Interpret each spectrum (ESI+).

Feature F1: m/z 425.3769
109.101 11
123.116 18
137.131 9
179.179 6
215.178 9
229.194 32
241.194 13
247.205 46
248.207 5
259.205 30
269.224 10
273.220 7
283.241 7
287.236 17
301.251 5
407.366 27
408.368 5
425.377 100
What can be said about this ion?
Fragment formulas: 259.205 C18H27O+, 247.205 C17H27O+, 229.194 C17H25+. Composition C30H49O+; not identified further. RT 12.3 min.

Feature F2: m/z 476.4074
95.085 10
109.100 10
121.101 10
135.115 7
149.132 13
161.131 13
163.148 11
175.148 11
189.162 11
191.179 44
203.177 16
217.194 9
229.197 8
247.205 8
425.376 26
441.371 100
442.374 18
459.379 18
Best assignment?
Fragment formulas: 459.379 C30H51O3+, 441.371 C30H49O2+, 191.179 C14H23+. Composition C30H54NO3+; not identified further. RT 12.4 min.

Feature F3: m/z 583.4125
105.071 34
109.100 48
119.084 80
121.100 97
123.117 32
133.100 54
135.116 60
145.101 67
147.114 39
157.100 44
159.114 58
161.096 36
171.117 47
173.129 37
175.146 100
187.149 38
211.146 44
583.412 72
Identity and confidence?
Main product ions: 175.146 C13H19+, 171.117 C13H15+, 145.101 C11H13+, 135.116 C10H15+, 119.084 C9H11+, 109.100 C8H13+. Ion C40H55O3+, likely [M+H]+ of C40H54O3; structure open. Class: Prenol lipids. RT 12.8 min.

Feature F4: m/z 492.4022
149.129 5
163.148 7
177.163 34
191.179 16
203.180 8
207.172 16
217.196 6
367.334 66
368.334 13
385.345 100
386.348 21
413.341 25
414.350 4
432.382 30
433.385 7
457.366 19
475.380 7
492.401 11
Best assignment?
Assigned ions: 385.345 C27H45O+, 367.334 C27H43+, 177.163 C13H21+. Composition C30H54NO4+; not identified further. RT 12.0 min.

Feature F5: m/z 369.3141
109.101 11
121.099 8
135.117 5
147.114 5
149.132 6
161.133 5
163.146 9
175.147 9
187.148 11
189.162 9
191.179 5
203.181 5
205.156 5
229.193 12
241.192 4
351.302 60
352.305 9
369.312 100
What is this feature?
Fragments: 351.302 C26H39+, 229.193 C17H25+, 109.101 C8H13+. Composition C26H41O+; not identified further. RT 12.6 min.

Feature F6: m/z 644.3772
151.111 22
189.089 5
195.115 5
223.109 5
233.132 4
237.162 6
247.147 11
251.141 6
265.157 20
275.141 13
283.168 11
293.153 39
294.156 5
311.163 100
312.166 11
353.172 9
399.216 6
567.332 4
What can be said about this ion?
Peaks explained: 311.163 C20H23O3+, 293.153 C20H21O2+, 151.111 C10H15O+. Ion C36H54NO9+, likely [M+NH4]+ of C36H50O9; structure open. Class: Prenol lipids. RT 11.9 min.

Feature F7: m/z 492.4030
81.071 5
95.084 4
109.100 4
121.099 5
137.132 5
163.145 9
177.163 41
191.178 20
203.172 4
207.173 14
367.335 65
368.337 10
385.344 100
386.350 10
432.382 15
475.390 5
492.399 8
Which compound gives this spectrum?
Peaks explained: 385.344 C27H45O+, 367.335 C27H43+, 191.178 C14H23+, 177.163 C13H21+. Ion C30H54NO4+, likely [M+NH4]+ of C30H50O4; structure open. RT 12.7 min.

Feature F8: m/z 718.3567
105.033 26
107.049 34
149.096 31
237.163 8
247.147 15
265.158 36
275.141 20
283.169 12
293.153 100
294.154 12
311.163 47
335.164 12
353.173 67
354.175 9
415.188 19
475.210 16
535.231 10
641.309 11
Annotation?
Main product ions: 353.173 C22H25O4+, 311.163 C20H23O3+, 293.153 C20H21O2+. Ion C41H52NO10+, likely [M+NH4]+ of C41H48O10; structure open. Class: Prenol lipids. RT 12.3 min.

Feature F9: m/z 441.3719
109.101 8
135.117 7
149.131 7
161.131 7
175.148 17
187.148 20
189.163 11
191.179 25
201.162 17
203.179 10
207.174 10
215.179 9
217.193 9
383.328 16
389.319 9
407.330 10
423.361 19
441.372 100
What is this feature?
Fragments: 191.179 C14H23+, 187.148 C14H19+. Composition C30H49O2+; not identified further. RT 12.0 min.

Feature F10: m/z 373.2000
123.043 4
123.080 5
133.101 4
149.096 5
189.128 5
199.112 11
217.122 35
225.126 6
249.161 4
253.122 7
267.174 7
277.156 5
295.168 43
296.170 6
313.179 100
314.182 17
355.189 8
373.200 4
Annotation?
Composition C22H29O5+; not identified further. RT 12.1 min.

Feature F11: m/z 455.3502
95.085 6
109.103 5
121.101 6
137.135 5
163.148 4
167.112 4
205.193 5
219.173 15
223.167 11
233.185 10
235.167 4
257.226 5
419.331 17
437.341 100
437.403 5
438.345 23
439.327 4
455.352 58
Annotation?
Fragment formulas: 437.341 C30H45O2+, 419.331 C30H43O+, 223.167 C14H23O2+, 219.173 C15H23O+, 205.193 C15H25+, 95.085 C7H11+. Composition C30H47O3+; not identified further. RT 11.9 min.

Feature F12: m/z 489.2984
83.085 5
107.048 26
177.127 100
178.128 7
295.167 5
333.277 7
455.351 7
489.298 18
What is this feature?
Tentative composition C32H41O4+. This ion alone may not settle the call. RT 12.4 min.

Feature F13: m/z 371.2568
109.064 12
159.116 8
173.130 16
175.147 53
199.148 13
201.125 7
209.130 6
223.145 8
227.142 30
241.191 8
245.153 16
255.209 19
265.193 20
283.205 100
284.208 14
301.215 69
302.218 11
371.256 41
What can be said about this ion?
Fragment formulas: 301.215 C20H29O2+, 283.205 C20H27O+. Composition C24H35O3+; not identified further. RT 12.7 min.

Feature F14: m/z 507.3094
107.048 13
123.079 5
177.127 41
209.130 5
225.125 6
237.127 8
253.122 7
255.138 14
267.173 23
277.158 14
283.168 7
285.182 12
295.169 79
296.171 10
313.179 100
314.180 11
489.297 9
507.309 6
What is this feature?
Composition C32H43O5+; not identified further. RT 12.3 min.

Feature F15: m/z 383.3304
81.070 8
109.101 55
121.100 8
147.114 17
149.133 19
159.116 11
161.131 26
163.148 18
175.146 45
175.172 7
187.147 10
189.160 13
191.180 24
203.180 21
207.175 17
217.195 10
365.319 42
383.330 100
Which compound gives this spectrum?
Fragments: 365.319 C27H41+, 217.195 C16H25+, 175.146 C13H19+, 163.148 C12H19+, 159.116 C12H15+, 109.101 C8H13+. Composition C27H43O+; not identified further. RT 12.4 min.

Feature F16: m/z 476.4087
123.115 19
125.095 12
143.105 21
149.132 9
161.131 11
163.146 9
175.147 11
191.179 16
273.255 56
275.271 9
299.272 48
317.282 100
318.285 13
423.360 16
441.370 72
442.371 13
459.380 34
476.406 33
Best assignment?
Peaks explained: 441.370 C30H49O2+, 317.282 C22H37O+, 299.272 C22H35+, 273.255 C20H33+. Composition C30H54NO3+; not identified further. RT 12.7 min.

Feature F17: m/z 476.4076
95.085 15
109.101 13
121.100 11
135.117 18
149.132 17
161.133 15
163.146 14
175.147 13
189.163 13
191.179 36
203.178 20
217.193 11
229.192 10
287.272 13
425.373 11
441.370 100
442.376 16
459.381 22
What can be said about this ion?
Peaks explained: 459.381 C30H51O3+, 441.370 C30H49O2+, 203.178 C15H23+, 191.179 C14H23+, 135.117 C10H15+, 95.085 C7H11+. Composition C30H54NO3+; not identified further. RT 12.1 min.

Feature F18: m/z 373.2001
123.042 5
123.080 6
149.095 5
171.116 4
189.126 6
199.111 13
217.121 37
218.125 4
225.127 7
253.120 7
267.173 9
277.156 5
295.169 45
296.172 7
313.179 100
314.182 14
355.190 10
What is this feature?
Assigned ions: 313.179 C20H25O3+, 295.169 C20H23O2+, 217.121 C14H17O2+, 199.111 C14H15O+. Composition C22H29O5+; not identified further. RT 12.4 min.

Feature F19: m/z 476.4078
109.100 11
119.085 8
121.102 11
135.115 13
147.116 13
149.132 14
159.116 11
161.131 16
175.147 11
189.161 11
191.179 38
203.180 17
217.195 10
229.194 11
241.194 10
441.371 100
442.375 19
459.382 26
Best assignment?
Ion C30H54NO3+, likely [M+NH4]+ of C30H50O3; structure open. RT 12.2 min.

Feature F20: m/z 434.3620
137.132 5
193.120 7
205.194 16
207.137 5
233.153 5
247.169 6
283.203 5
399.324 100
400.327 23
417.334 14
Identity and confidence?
Composition C27H48NO3+; not identified further. RT 11.8 min.

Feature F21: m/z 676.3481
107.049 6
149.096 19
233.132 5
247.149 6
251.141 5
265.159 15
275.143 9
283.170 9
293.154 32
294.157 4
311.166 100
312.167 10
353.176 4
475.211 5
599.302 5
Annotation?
Main product ions: 475.211 C29H31O6+, 275.143 C20H19O+, 265.159 C19H21O+, 251.141 C18H19O+, 149.096 C10H13O+, 107.049 C7H7O+. Composition C39H50NO9+; not identified further. Class: Prenol lipids. RT 11.6 min.

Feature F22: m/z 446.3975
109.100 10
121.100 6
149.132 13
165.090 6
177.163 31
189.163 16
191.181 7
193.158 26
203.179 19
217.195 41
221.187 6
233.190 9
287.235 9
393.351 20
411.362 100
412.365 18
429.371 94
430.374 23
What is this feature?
Peaks explained: 429.371 C29H49O2+, 411.362 C29H47O+, 217.195 C16H25+, 177.163 C13H21+. Composition C29H52NO2+; not identified further. RT 11.8 min.

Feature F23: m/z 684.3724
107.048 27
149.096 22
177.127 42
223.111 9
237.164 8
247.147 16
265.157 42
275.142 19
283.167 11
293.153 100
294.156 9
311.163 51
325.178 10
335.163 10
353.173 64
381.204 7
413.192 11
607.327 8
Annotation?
Fragment formulas: 353.173 C22H25O4+, 311.163 C20H23O3+, 293.153 C20H21O2+. Ion C38H54NO10+, likely [M+NH4]+ of C38H50O10; structure open. Class: Prenol lipids. RT 12.1 min.

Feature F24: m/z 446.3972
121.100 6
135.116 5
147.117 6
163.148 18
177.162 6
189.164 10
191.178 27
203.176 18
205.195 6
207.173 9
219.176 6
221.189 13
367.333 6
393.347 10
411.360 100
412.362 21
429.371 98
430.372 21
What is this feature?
Main product ions: 429.371 C29H49O2+, 411.360 C29H47O+, 191.178 C14H23+, 163.148 C12H19+. Composition C29H52NO2+; not identified further. RT 12.3 min.

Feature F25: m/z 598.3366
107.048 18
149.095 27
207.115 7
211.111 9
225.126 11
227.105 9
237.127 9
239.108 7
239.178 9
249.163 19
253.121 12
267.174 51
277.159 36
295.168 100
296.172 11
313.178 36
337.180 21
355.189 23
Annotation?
Main product ions: 313.178 C20H25O3+, 295.168 C20H23O2+, 267.174 C19H23O+. Ion C34H48NO8+, likely [M+NH4]+ of C34H44O8; structure open. Class: Prenol lipids. RT 11.7 min.

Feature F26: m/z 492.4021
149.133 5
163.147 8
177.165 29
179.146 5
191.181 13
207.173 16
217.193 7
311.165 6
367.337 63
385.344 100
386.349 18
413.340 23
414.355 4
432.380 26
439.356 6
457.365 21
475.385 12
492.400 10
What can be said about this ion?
Assigned ions: 457.365 C30H49O3+, 432.380 C28H50NO2+, 413.340 C28H45O2+, 385.344 C27H45O+, 207.173 C14H23O+, 163.147 C12H19+. Composition C30H54NO4+; not identified further. RT 12.0 min.

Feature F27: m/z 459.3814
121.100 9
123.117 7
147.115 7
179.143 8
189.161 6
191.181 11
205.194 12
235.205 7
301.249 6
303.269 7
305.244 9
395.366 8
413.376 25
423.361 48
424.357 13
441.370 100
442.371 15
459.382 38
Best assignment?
Fragment formulas: 441.370 C30H49O2+, 423.361 C30H47O+. Composition C30H51O3+; not identified further. RT 11.9 min.

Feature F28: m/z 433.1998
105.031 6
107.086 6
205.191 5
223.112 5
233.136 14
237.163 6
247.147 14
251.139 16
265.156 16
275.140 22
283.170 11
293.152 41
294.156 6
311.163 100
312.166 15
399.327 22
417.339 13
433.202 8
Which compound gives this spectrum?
Composition C27H29O5+; not identified further. RT 11.9 min.

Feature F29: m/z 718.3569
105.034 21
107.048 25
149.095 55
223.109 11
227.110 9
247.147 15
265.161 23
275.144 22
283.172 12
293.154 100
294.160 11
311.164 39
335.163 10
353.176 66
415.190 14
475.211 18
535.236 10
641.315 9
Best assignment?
Main product ions: 475.211 C29H31O6+, 311.164 C20H23O3+, 293.154 C20H21O2+, 247.147 C19H19+, 149.095 C10H13O+, 107.048 C7H7O+. Composition C41H52NO10+; not identified further. Class: Prenol lipids. RT 12.5 min.

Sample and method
Sample origin: Euphorbia lathyris
Acquired on: Maxis II q-TOF
Preparation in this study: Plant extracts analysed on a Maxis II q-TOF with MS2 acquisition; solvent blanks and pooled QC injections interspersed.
Data set: Various plant parts
